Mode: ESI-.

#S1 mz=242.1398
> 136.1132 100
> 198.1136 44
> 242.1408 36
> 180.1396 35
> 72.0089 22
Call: C12H20NO4-; most likely C12H21NO4 as [M-H]-. No structure assigned. Class: Carboxylic acids and derivatives. Estimated probability 0.99.
Peak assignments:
- 72.0089 = C2H2NO2-
- 136.1132 = C9H14N-
- 180.1396 = C11H18NO- loss of CH2O3
- 198.1136 = C10H16NO3- loss of C2H4O
- 242.1408 = precursor

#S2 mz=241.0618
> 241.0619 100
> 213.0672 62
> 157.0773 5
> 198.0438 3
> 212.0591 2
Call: C13H9N2O3-; most likely C13H10N2O3 as [M-H]-. No structure assigned. Estimated probability 0.94.
Peak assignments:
- 157.0773 = C10H9N2- loss of C3O3
- 213.0672 = C12H9N2O2- loss of CO
- 241.0619 = precursor

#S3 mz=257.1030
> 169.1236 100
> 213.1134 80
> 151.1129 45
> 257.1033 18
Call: C12H17O6-; most likely C12H18O6 as [M-H]-. No structure assigned. Estimated probability 0.99.
Peak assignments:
- 151.1129 = C10H15O-
- 169.1236 = C10H17O2- loss of C2O4
- 213.1134 = C11H17O4- loss of CO2
- 257.1033 = precursor

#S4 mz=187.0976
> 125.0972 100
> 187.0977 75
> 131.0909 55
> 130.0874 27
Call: Composition C9H15O4-; not identified further. Estimated probability 1.00.
Peak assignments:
- 125.0972 = C8H13O- loss of CH2O3
- 187.0977 = precursor

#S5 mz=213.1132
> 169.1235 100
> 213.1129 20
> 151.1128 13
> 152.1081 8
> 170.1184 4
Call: C11H17O4-; most likely C11H18O4 as [M-H]-. No structure assigned. Estimated probability 0.99.
Peak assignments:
- 151.1128 = C10H15O- loss of CH2O3
- 169.1235 = C10H17O2- loss of CO2
- 213.1129 = precursor

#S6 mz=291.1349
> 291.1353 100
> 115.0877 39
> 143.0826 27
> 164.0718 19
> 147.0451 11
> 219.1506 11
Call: Composition C15H19N2O4-; not identified further. Estimated probability 1.00.
Peak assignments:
- 115.0877 = C5H11N2O-
- 143.0826 = C6H11N2O2-
- 147.0451 = C9H7O2-
- 164.0718 = C9H10NO2-
- 219.1506 = C13H19N2O- loss of C2O3
- 291.1353 = precursor

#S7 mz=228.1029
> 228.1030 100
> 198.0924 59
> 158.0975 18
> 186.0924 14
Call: C14H14NO2-; most likely C14H15NO2 as [M-H]-. No structure assigned. Estimated probability 0.93.
Peak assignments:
- 158.0975 = C11H12N- loss of C3H2O2
- 186.0924 = C12H12NO- loss of C2H2O
- 198.0924 = C13H12NO- loss of CH2O
- 228.1030 = precursor

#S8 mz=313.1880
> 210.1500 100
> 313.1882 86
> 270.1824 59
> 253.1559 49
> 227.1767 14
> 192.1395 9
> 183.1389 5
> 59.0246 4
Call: C14H25N4O4-; most likely C14H26N4O4 as [M-H]-. No structure assigned. Estimated probability 0.94.
Structure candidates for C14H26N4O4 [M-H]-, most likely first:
- NC(=O)NC(=O)CCCCCCCCCCC(=O)NC(N)=O (in silico): 11%
- other: 89%
Peak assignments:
- 183.1389 = C11H19O2-
- 192.1395 = C12H18NO-
- 210.1500 = C12H20NO2-
- 227.1767 = C12H23N2O2- loss of C2H2N2O2
- 253.1559 = C13H21N2O3- loss of CH4N2O
- 270.1824 = C13H24N3O3- loss of HNCO
- 313.1882 = precursor

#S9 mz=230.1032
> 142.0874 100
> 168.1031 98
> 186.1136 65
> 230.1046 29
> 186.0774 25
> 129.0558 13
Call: Composition C10H16NO5-; not identified further. Estimated probability 1.00.
Peak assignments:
- 129.0558 = C6H9O3-
- 142.0874 = C7H12NO2- loss of C3H4O3
- 168.1031 = C9H14NO2- loss of CH2O3
- 186.0774 = C8H12NO4- loss of C2H4O
- 186.1136 = C9H16NO3- loss of CO2
- 230.1046 = precursor

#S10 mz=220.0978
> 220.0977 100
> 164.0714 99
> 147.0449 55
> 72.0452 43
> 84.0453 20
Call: Composition C12H14NO3-; not identified further. Class: Carboxylic acids and derivatives. Estimated probability 1.00.
Peak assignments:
- 72.0452 = C3H6NO-
- 84.0453 = C4H6NO-
- 147.0449 = C9H7O2- loss of C3H7NO
- 164.0714 = C9H10NO2- loss of C3H4O
- 220.0977 = precursor

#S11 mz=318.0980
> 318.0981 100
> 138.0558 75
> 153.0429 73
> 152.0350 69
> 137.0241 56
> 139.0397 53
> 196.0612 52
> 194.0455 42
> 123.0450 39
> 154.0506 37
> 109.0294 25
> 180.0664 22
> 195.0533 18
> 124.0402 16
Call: C16H16NO6-; most likely C16H17NO6 as [M-H]-. No structure assigned. Estimated probability 0.99.
Peak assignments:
- 109.0294 = C6H5O2-
- 123.0450 = C7H7O2-
- 124.0402 = C6H6NO2-
- 137.0241 = C7H5O3-
- 138.0558 = C7H8NO2-
- 139.0397 = C7H7O3-
- 152.0350 = C7H6NO3-
- 153.0429 = C7H7NO3-•
- 154.0506 = C7H8NO3-
- 180.0664 = C9H10NO3-
- 194.0455 = C9H8NO4-
- 195.0533 = C9H9NO4-•
- 196.0612 = C9H10NO4-
- 318.0981 = precursor

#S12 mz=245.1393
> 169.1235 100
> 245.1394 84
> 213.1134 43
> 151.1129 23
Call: C12H21O5-; most likely C12H22O5 as [M-H]-. No structure assigned. Estimated probability 0.92.
Peak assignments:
- 151.1129 = C10H15O- loss of C2H6O4
- 169.1235 = C10H17O2- loss of C2H4O3
- 213.1134 = C11H17O4- loss of CH4O
- 245.1394 = precursor

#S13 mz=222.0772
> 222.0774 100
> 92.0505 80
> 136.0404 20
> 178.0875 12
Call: C11H12NO4-; most likely C11H13NO4 as [M-H]-. No structure assigned. Estimated probability 0.99.
Peak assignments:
- 92.0505 = C6H6N-
- 136.0404 = C7H6NO2- loss of C4H6O2
- 178.0875 = C10H12NO2- loss of CO2
- 222.0774 = precursor

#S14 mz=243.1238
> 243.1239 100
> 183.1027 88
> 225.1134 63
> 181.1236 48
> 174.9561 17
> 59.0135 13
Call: Composition C12H19O5-; not identified further. Estimated probability 1.00.
Peak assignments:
- 59.0135 = C2H3O2-
- 181.1236 = C11H17O2- loss of CH2O3
- 183.1027 = C10H15O3- loss of C2H4O2
- 225.1134 = C12H17O4- loss of H2O
- 243.1239 = precursor

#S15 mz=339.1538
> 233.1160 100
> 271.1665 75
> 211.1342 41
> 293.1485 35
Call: Composition C14H24N2NaO6-; not identified further. Another ion of the same compound would help confirm this. Estimated probability 0.98.
Peak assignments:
- 211.1342 = C12H19O3-
- 233.1160 = C12H18NaO3-
- 271.1665 = C13H23N2O4- loss of CHNaO2
- 293.1485 = C13H22N2NaO4- loss of CH2O2

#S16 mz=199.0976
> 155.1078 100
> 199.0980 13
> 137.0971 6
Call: C10H15O4-; most likely C10H16O4 as [M-H]-. No structure assigned. Estimated probability 1.00.
Structure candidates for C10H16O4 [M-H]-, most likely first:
- 2,7-dimethyloct-4-enedioic acid, CC(CC=CCC(C)C(=O)O)C(=O)O: 11%
- 2,6R-Dimethyl-2E-octen-1,8-dioic acid, CC(=CCCC(C)CC(=O)O)C(=O)O: 7%
- other: 82%
Peak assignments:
- 137.0971 = C9H13O- loss of CH2O3
- 155.1078 = C9H15O2- loss of CO2
- 199.0980 = precursor

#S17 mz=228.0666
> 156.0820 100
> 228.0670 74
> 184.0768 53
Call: C13H10NO3-; most likely C13H11NO3 as [M-H]-. No structure assigned. Estimated probability 0.99.
Peak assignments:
- 156.0820 = C11H10N- loss of C2O3
- 184.0768 = C12H10NO- loss of CO2
- 228.0670 = precursor

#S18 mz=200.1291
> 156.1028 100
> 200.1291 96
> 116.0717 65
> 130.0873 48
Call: C10H18NO3-; most likely C10H19NO3 as [M-H]-. No structure assigned. Estimated probability 0.98.
Peak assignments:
- 116.0717 = C5H10NO2- loss of C5H8O
- 130.0873 = C6H12NO2- loss of C4H6O
- 156.1028 = C8H14NO2- loss of C2H4O
- 200.1291 = precursor

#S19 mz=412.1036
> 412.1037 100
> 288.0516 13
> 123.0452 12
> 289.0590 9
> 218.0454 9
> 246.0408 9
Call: Composition C21H18NO8-; not identified further. Estimated probability 0.93.
Peak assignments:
- 123.0452 = C7H7O2-
- 218.0454 = C11H8NO4-
- 246.0408 = C12H8NO5-
- 288.0516 = C14H10NO6-
- 289.0590 = C14H11NO6-•
- 412.1037 = precursor

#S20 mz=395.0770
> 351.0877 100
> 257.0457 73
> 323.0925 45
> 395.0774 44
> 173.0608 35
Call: C21H15O8-; most likely C21H16O8 as [M-H]-. No structure assigned. Estimated probability 0.97.
Structure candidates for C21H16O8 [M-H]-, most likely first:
- CC1=CC(=O)C2(O)C(=O)C3=C(O)C(=O)C4=C(Oc5c(O)cc(C)cc5O4)C3(C)C12: 10%
- CC1=CC(=O)C2(O)C(=O)C3=C(O)C(=O)C4=C(Oc5cc(C)cc(O)c5O4)C3(C)C12: 7%
- other: 83%
Peak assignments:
- 173.0608 = C11H9O2-
- 257.0457 = C14H9O5-
- 323.0925 = C19H15O5- loss of C2O3
- 351.0877 = C20H15O6- loss of CO2
- 395.0774 = precursor

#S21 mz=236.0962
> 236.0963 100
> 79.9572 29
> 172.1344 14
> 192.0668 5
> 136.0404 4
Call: C9H18NO4S-; most likely C9H19NO4S as [M-H]-. No structure assigned. Estimated probability 0.96.
Structure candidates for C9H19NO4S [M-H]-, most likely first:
- (dibutylamino)-oxomethanesulfonic acid, CCCCN(CCCC)C(=O)S(=O)(=O)O: 11%
- other: 89%
Peak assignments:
- 136.0404 = C7H6NO2-
- 172.1344 = C9H18NO2- loss of O2S
- 236.0963 = precursor

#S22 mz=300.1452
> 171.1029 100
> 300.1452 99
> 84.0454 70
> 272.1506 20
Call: Composition C14H22NO6-; not identified further. Estimated probability 0.98.
Peak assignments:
- 84.0454 = C4H6NO-
- 171.1029 = C9H15O3-
- 272.1506 = C13H22NO5- loss of CO
- 300.1452 = precursor

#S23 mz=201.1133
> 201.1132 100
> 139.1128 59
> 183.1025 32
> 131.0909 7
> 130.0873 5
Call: C10H17O4-; most likely C10H18O4 as [M-H]-. No structure assigned. Estimated probability 0.93.
Structure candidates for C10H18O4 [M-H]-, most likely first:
- Sebacic acid, O=C(O)CCCCCCCCC(=O)O: 22%
- 9-hydroxy-10-oxodecanoic acid, O=CC(O)CCCCCCCC(=O)O: 3%
- other: 75%
Peak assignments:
- 139.1128 = C9H15O- loss of CH2O3
- 183.1025 = C10H15O3- loss of H2O
- 201.1132 = precursor

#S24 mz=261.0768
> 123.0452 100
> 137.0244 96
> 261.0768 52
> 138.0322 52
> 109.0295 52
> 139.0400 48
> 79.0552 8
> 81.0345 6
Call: Putatively violaceol-II (C14H14O5, [M-H]-): c1(Oc2cc(C)cc(O)c2O)c(O)cc(C)cc1O.
Peak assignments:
- 79.0552 = C6H7-
- 81.0345 = C5H5O-
- 109.0295 = C6H5O2-
- 123.0452 = C7H7O2-
- 137.0244 = C7H5O3-
- 138.0322 = C7H6O3-•
- 139.0400 = C7H7O3-
- 261.0768 = precursor

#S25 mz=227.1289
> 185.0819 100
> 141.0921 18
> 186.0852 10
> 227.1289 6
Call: C12H19O4-; most likely C12H20O4 as [M-H]-. No structure assigned. Estimated probability 0.92.
Peak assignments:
- 141.0921 = C8H13O2- loss of C4H6O2
- 185.0819 = C9H13O4- loss of C3H6
- 227.1289 = precursor

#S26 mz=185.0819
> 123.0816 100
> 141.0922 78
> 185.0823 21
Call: C9H13O4-; most likely C9H14O4 as [M-H]-. No structure assigned. Estimated probability 0.99.
Peak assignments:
- 123.0816 = C8H11O- loss of CH2O3
- 141.0922 = C8H13O2- loss of CO2
- 185.0823 = precursor

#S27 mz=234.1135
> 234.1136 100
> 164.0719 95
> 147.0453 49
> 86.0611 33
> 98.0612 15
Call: Composition C13H16NO3-; not identified further. Class: Carboxylic acids and derivatives. Estimated probability 1.00.
Peak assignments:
- 86.0611 = C4H8NO-
- 98.0612 = C5H8NO-
- 147.0453 = C9H7O2- loss of C4H9NO
- 164.0719 = C9H10NO2- loss of C4H6O
- 234.1136 = precursor

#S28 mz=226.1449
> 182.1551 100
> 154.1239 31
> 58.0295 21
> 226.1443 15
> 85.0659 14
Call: C12H20NO3-; most likely C12H21NO3 as [M-H]-. No structure assigned. Estimated probability 0.97.
Peak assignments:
- 58.0295 = C2H4NO-
- 85.0659 = C5H9O-
- 154.1239 = C9H16NO- loss of C3H4O2
- 182.1551 = C11H20NO- loss of CO2
- 226.1443 = precursor

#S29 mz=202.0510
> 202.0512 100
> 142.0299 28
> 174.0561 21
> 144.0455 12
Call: Composition C11H8NO3-; not identified further. Estimated probability 1.00.
Peak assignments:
- 144.0455 = C9H6NO- loss of C2H2O2
- 174.0561 = C10H8NO2- loss of CO
- 202.0512 = precursor
